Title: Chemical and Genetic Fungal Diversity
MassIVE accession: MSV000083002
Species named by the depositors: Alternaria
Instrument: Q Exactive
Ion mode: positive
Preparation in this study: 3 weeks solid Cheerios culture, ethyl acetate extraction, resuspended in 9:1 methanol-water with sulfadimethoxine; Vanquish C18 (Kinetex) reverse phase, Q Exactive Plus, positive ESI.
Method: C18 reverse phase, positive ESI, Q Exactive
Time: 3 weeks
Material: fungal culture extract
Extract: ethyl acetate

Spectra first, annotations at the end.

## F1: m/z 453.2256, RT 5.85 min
{"ions": [[95.0489, 100.0, "C6H7O+"], [325.1786, 60.7, "C21H25O3+ (C6H8O3 lost)"], [453.2263, 51.4, "precursor"], [67.0542, 32.0, "C5H7+"], [341.1735, 30.2, "C21H25O4+ (C6H8O2 lost)"], [231.1373, 28.9, "C15H19O2+"], [285.1476, 27.4, "C18H21O3+ (C9H12O3 lost)"], [379.1890, 27.3, "C24H27O4+ (C3H6O2 lost)"], [257.1528, 18.7, "C17H21O2+ (C10H12O4 lost)"], [326.1830, 10.2], [301.1422, 9.6, "C18H21O4+ (C9H12O2 lost)"], [259.1685, 8.5, "C17H23O2+ (C10H10O4 lost)"], [283.1321, 8.2, "C18H19O3+ (C9H14O3 lost)"], [391.2255, 8.0, "C26H31O3+ (CH2O3 lost)"], [385.1633, 7.6, "C22H25O6+ (C5H8 lost)"], [435.2165, 7.2, "C27H31O5+ (H2O lost)"], [255.1372, 6.2, "C17H19O2+ (C10H14O4 lost)"], [257.1167, 6.1, "C16H17O3+ (C11H16O3 lost)"], [409.2362, 5.8, "C26H33O4+ (CO2 lost)"], [229.1215, 5.8, "C15H17O2+"], [284.1393, 4.8], [380.1923, 4.5], [297.1476, 4.4, "C19H21O3+ (C8H12O3 lost)"], [342.1769, 4.1], [96.0522, 4.0], [323.1632, 4.0, "C21H23O3+ (C6H10O3 lost)"], [297.1838, 3.5], [351.1939, 3.4]]}
## F2: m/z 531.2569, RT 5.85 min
{"ions": [[95.0489, 100.0, "C6H7O+"], [251.1271, 35.4, "C14H19O4+"], [233.1167, 26.0, "C14H17O3+"], [513.2473, 20.0, "C29H37O8+ (H2O lost)"], [67.0542, 19.8, "C5H7+"], [205.1219, 12.1, "C13H17O2+"], [263.1270, 10.3, "C15H19O4+"], [495.2370, 9.8, "C29H35O7+ (2 H2O lost)"], [309.0751, 9.6], [401.1950, 7.7, "C23H29O6+ (C6H10O3 lost)"], [109.0646, 7.4, "C7H9O+"], [127.0750, 6.6, "C7H11O2+"], [235.1323, 5.5, "C14H19O3+"], [99.0802, 5.5, "C6H11O+"], [310.0820, 5.3], [217.1217, 5.3, "C14H17O2+"], [165.0542, 4.6, "C9H9O3+"], [96.0522, 4.3], [81.0697, 4.1, "C6H9+"], [245.1168, 4.0, "C15H17O3+"], [249.1117, 4.0, "C14H17O4+"], [181.0491, 4.0], [191.0699, 3.9], [195.1011, 3.7], [137.0595, 3.2], [153.0542, 3.1], [514.2517, 3.0]]}
## F3: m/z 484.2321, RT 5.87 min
{"ions": [[95.0489, 100.0, "C6H7O+"], [321.1474, 97.2, "C21H21O3+ (C6H13NO4 lost)"], [219.1009, 64.5, "C13H15O3+"], [67.0542, 21.5, "C5H7+"], [253.0852, 16.1, "C16H13O3+"], [322.1509, 11.9], [96.0522, 7.5], [449.1946, 7.3, "C27H29O6+ (H2O + NH3 lost)"], [137.0958, 7.0, "C9H13O+"], [249.1113, 5.4, "C14H17O4+"], [201.0906, 4.9, "C13H13O2+"], [467.2064, 4.9, "C27H31O7+ (NH3 lost)"], [271.0959, 4.8, "C16H15O4+"], [220.1043, 4.2], [109.1009, 3.9], [165.0907, 3.6], [177.0905, 3.1], [231.1014, 3.1]]}
## F4: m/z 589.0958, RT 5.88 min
{"ions": [[511.0646, 100.0, "C28H15O10+ (C2H6O3 lost)"], [184.0729, 96.5], [515.0591, 65.1, "C27H15O11+ (C3H6O2 lost)"], [589.0971, 64.9, "precursor"], [95.0489, 64.1, "C6H7O+"], [313.0335, 63.1, "C16H9O7+"], [571.0854, 62.2, "C30H19O12+ (H2O lost)"], [441.0590, 57.3, "C25H13O8+ (C5H8O5 lost)"], [470.0613, 54.6, "C26H14O9+•"], [287.0544, 52.6, "C15H11O6+"], [259.0594, 43.8, "C14H11O5+"], [469.0541, 42.8], [231.0282, 42.7, "C12H7O5+"], [247.0594, 38.0, "C13H11O5+"], [288.0615, 31.2, "C15H12O6+•"], [413.0645, 27.6, "C24H13O7+ (C6H8O6 lost)"], [483.0695, 25.8, "C27H15O9+ (C3H6O4 lost)"], [442.0655, 25.7, "C25H14O8+•"], [456.0446, 25.5], [529.0750, 24.5, "C28H17O11+ (C2H4O2 lost)"], [473.0454, 22.0], [275.0543, 21.1, "C14H11O6+"], [512.0687, 20.0], [86.0962, 17.7], [67.0542, 16.3, "C5H7+"], [243.0282, 15.0, "C13H7O5+"], [516.0640, 14.4], [453.0587, 14.1], [273.0384, 13.6, "C14H9O6+"], [424.0565, 12.6], [572.0886, 11.8], [203.0334, 11.3, "C11H7O4+"], [215.0334, 10.9, "C12H7O4+"], [104.1068, 10.8], [303.0494, 10.2, "C15H11O7+"], [539.0593, 10.1, "C29H15O11+ (CH6O2 lost)"]]}
## F5: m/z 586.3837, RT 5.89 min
{"ions": [[184.0728, 100.0, "C5H15NO4P+"], [586.3846, 23.2, "precursor"], [86.0961, 17.3, "C5H12N+"], [95.0489, 13.5, "C6H7O+"], [104.1067, 9.3, "C5H14NO+"], [124.9995, 6.5, "C2H6O4P+"], [67.0542, 4.0, "C5H7+"], [60.0808, 3.7], [185.0765, 3.1]]}
## F6: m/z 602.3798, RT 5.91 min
{"ions": [[184.0728, 100.0, "C5H15NO4P+"], [602.3799, 21.0, "precursor"], [86.0962, 19.3, "C5H12N+"], [104.1067, 11.4, "C5H14NO+"], [124.9995, 7.9, "C2H6O4P+"], [95.0489, 7.0, "C6H7O+"], [542.3591, 6.3, "C29H53NO6P+ (C2H4O2 lost)"], [60.0809, 4.6, "C3H10N+"]]}
## F7: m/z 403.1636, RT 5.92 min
{"ions": [[105.0333, 100.0, "C7H5O+"], [95.0489, 66.4, "C6H7O+"], [238.1236, 57.4], [266.1171, 22.2, "C17H16NO2+ (C7H7NO2 lost)"], [67.0542, 18.4, "C5H7+"], [193.0859, 9.9, "C11H13O3+"], [165.0906, 6.2, "C10H13O2+"], [239.1280, 5.3], [293.2106, 5.2], [125.0231, 5.1, "C6H5O3+"], [224.0911, 4.8, "C11H14NO4+ (C13H9N lost)"], [96.0522, 4.7], [106.0367, 4.5], [233.1166, 4.0], [95.0852, 3.9], [149.0956, 3.7], [81.0697, 3.7], [367.2470, 3.3], [69.0698, 3.1], [131.0853, 3.0], [125.0959, 3.0]]}
## F8: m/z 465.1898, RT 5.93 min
{"ions": [[465.1890, 100.0, "precursor"], [95.0489, 83.0, "C6H7O+"], [67.0542, 30.5, "C5H7+"], [182.0807, 25.5], [95.0853, 23.5, "C7H11+"], [123.0801, 12.1, "C8H11O+"], [325.1060, 10.7, "C19H17O5+ (C8H12O2 lost)"], [154.0858, 10.6], [283.0593, 10.3, "C16H11O5+ (C11H18O2 lost)"], [397.1264, 9.5, "C22H21O7+ (C5H8 lost)"], [123.0675, 9.2], [81.0697, 7.6, "C6H9+"], [122.0598, 6.1], [370.1398, 5.5], [343.1167, 5.0, "C19H19O6+ (C8H10O lost)"], [214.0593, 5.0], [190.0470, 4.6], [275.0542, 4.2, "C14H11O6+ (C13H18O lost)"], [257.0441, 4.2, "C14H9O5+"], [81.0332, 3.9, "C5H5O+"], [297.1109, 3.5, "C18H17O4+ (C9H12O3 lost)"], [419.1829, 3.3, "C26H27O5+ (CH2O2 lost)"], [139.0750, 3.2], [205.0697, 3.1], [235.0958, 3.0], [139.0623, 3.0], [415.1375, 3.0], [96.0522, 2.8], [295.0952, 2.8], [247.0593, 2.6], [203.1066, 2.6], [93.0697, 2.5], [217.0853, 2.5]]}

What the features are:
F1 (453.2256): Composition C27H33O6+; not identified further. Estimated probability 0.94.
F2 (531.2569): Composition C29H39O9+; not identified further. Estimated probability 0.99.
F3 (484.2321): Composition C27H34NO7+; not identified further. Estimated probability 0.98.
F4 (589.0958): Level 4: C30H21O13+.
F5 (586.3837): LPC 23:4, C31H56NO7P, [M+H]+; lysophosphatidylcholine by its class-specific fragments.
F6 (602.3798): C31H57NO8P+; most likely C31H56NO8P as [M+H]+. No structure assigned. Likely class: Glycerophospholipids. Estimated probability 0.95.
F7 (403.1636): C24H23N2O4+; most likely C24H22N2O4 as [M+H]+. No structure assigned.
F8 (465.1898): Composition C27H29O7+; not identified further. Estimated probability 0.99.
